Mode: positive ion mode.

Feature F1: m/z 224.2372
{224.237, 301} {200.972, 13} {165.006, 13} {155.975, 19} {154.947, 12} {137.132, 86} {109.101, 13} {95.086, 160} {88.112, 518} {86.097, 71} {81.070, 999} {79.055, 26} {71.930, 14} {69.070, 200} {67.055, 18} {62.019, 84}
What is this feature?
Ion formula C15H30N+; adduct and structure open. Observed at 148 s.
Peak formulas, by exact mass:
224.237 precursor
137.132 C10H17+ (C5H13N lost)
95.086 C7H11+ (C8H19N lost)
88.112 C5H14N+ (C10H16 lost)
86.097 C5H12N+ (C10H18 lost)
81.070 C6H9+ (C9H21N lost)
69.070 C5H9+ (C10H21N lost)

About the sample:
Mass spectrometer: LTQ Orbitrap
Preparation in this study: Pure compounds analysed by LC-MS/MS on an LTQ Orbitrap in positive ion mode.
Run type: standard
Material: pure plant-isolated natural compound
Method: LTQ Orbitrap, positive mode
Dataset: MSMS-Chooser-[PF078-Stds-01]
Repository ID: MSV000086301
